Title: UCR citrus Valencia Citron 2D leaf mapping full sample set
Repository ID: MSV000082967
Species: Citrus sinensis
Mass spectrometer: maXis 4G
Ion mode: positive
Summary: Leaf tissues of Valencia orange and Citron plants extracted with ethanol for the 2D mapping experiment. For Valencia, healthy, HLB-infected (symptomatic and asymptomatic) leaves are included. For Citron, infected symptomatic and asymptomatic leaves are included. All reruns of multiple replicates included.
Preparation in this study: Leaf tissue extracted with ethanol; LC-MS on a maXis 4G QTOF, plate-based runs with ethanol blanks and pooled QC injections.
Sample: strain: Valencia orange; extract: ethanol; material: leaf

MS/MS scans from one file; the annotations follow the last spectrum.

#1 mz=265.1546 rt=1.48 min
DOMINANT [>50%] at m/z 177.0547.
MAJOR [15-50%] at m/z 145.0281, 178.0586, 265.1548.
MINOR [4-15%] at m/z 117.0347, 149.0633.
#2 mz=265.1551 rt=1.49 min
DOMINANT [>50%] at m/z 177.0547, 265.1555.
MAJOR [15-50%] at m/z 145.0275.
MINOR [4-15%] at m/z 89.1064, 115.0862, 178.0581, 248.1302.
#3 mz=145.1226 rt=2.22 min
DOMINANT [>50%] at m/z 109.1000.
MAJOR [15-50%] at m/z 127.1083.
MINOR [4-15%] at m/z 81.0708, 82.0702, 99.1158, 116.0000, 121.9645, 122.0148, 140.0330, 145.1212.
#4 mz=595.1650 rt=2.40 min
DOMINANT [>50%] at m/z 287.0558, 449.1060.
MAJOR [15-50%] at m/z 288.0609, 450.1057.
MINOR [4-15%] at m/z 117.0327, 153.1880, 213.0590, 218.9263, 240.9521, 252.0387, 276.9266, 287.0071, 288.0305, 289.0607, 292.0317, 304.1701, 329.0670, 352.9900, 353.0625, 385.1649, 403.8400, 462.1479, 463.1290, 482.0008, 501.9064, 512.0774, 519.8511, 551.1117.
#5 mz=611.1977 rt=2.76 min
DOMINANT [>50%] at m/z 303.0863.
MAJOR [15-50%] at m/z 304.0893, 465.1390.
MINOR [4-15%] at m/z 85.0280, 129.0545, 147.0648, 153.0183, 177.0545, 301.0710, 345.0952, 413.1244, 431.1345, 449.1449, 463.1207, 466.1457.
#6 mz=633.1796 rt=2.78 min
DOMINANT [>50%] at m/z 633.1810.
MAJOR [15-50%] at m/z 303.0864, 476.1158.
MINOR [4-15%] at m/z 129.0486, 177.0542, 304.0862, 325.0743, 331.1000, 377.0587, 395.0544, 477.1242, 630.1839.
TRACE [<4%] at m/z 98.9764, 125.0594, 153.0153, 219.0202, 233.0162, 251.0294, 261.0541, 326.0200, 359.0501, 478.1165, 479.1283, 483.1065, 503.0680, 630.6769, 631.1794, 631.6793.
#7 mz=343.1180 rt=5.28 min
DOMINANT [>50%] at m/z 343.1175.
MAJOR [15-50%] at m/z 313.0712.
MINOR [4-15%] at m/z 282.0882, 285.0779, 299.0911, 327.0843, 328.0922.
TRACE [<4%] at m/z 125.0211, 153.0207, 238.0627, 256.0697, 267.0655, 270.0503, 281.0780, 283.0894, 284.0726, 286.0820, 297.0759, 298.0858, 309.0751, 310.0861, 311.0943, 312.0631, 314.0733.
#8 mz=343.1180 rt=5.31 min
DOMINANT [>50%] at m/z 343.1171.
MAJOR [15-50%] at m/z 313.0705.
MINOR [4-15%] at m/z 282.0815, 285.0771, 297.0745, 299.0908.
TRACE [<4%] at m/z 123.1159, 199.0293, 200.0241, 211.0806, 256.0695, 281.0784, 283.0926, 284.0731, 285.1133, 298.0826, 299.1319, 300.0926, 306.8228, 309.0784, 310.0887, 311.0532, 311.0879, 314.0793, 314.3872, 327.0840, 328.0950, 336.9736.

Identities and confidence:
1 (265.1546): Feruloylputrescine, C14H20N2O3, [M+H]+, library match (level 2). SMILES COc1cc(C=CC(=O)NCCCCN)ccc1O. Class: Phenylpropanoids and polyketides / Cinnamic acids and derivatives.
Peak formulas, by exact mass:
  265.1548: C14H21N2O3+ (precursor)
  177.0547: C10H9O3+ feruloyl acylium
  145.0281: C9H5O2+ loss of C5H16N2O
2 (265.1551): C14H20N2O3, seen as [M+H]+. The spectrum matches Feruloylputrescine, COc1cc(C=CC(=O)NCCCCN)ccc1O (MSI level 2). (Phenylpropanoids and polyketides / Cinnamic acids and derivatives).
Peak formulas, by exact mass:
  265.1555: C14H21N2O3+ (precursor)
  177.0547: C10H9O3+ feruloyl acylium
  145.0275: C9H5O2+ loss of C5H16N2O
  115.0862: C5H11N2O+ from *C(=O)NCCCCN
  89.1064: C4H13N2+ from *NCCCCN
3 (145.1226): C8H17O2+; most likely C8H16O2 as [M+H]+. No structure assigned.
Possible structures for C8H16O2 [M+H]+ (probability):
  2,2,3-trimethyloxan-4-ol, CC1C(O)CCOC1(C)C (11%)
  2,2-diethyloxolan-3-ol, CCC1(CC)OCCC1O (4%)
  none of these (85%)
Peak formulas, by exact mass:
  145.1212: C8H17O2+ (precursor)
  109.1000: C8H13+ loss of 2 H2O
  99.1158: C7H15+ loss of CH2O2
  81.0708: C6H9+ loss of C2H8O2
4 (595.1650): Composition C27H31O15+; not identified further. Likely class: Flavonoids.
Peak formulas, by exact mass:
  449.1060: C21H21O11+ loss of C6H10O4
  385.1649: C22H25O6+
  353.0625: C19H13O7+
  329.0670: C17H13O7+
  287.0558: C15H11O6+
  213.0590: C6H13O8+
  117.0327: C8H5O+
5 (611.1977): [M+H]+, C28H34O15, COc1ccc(C2CC(=O)c3c(O)cc(OC4OC(COC5OC(C)C(O)C(O)C5O)C(O)C(O)C4O)cc3O2)cc1O, Hesperidin [level 2] The isomer 7-[(2-O-alpha-L-Rhamnopyranosyl-beta-D-glucopyranosyl)oxy]-4',5-dihydroxy-3'-methoxyflavanone (COc1cc(C2CC(=O)c3c(O)cc(OC4OC(CO)C(O)C(O)C4OC4OC(C)C(O)C(O)C4O)cc3O2)ccc1O) fits about as well. (Flavonoids).
Peak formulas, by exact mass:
  465.1390: C22H25O11+ loss of C6H10O4
  449.1449: C22H25O10+ loss of C6H10O5
  431.1345: C22H23O9+ loss of C6H12O6
  345.0952: C18H17O7+
  303.0863: C16H15O6+
  177.0545: C10H9O3+
  153.0183: C7H5O4+
  147.0648: C6H11O4+
  129.0545: C6H9O3+
  85.0280: C4H5O2+
6 (633.1796): Neohesperidin, COc1ccc(C2CC(=O)c3c(O)cc(OC4OC(CO)C(O)C(O)C4OC4OC(C)C(O)C(O)C4O)cc3O2)cc1O or a close isomer (C28H34O15, [M+Na]+).
Possible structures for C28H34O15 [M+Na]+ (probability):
  Hesperidin, COc1ccc(C2CC(=O)c3c(O)cc(OC4OC(COC5OC(C)C(O)C(O)C5O)C(O)C(O)C4O)cc3O2)cc1O (30%)
  Neohesperidin, COc1ccc(C2CC(=O)c3c(O)cc(OC4OC(CO)C(O)C(O)C4OC4OC(C)C(O)C(O)C4O)cc3O2)cc1O (8%)
  Clematin, COc1cc(C2CC(=O)c3c(O)cc(OC4OC(COC5OC(C)C(O)C(O)C5O)C(O)C(O)C4O)cc3O2)ccc1O (6%)
  COc1ccc(C=CC(=O)c2c(O)cc(OC3OC(CO)C(O)C(O)C3OC3OC(C)C(O)C(O)C3O)cc2O)cc1O (4%)
  none of these (52%)
Peak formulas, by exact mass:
  395.0544: C15H16NaO11+
  303.0864: C16H15O6+
  261.0541: C17H9O3+
  251.0294: C13H8NaO4+
  177.0542: C10H9O3+
  153.0153: C5H6NaO4+
  125.0594: C7H9O2+
7 (343.1180): Putatively Scutellarein tetramethyl ether (C19H18O6, [M+H]+): COc1ccc(-c2cc(=O)c3c(OC)c(OC)c(OC)cc3o2)cc1. Belongs to Phenylpropanoids and polyketides / Flavonoids.
Peak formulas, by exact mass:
  343.1175: C19H19O6+ (precursor)
  327.0843: C18H15O6+ loss of CH4
  313.0712: C17H13O6+ loss of C2H6
  309.0751: C18H13O5+ loss of CH6O
  299.0911: C17H15O5+ loss of C2H4O
  297.0759: C17H13O5+ loss of C2H6O
  281.0780: C17H13O4+ loss of C2H6O2
  267.0655: C16H11O4+ loss of C3H8O2
8 (343.1180): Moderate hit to Scutellarein tetramethyl ether, COc1ccc(-c2cc(=O)c3c(OC)c(OC)c(OC)cc3o2)cc1; C19H18O6 as [M+H]+. The formula is firmer than the structure. Belongs to Phenylpropanoids and polyketides > Flavonoids.
Peak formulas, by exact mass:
  343.1171: C19H19O6+ (precursor)
  327.0840: C18H15O6+ loss of CH4
  313.0705: C17H13O6+ loss of C2H6
  311.0879: C18H15O5+ loss of CH4O
  299.0908: C17H15O5+ loss of C2H4O
  297.0745: C17H13O5+ loss of C2H6O
  285.0771: C16H13O5+ loss of C3H6O
  281.0784: C17H13O4+ loss of C2H6O2
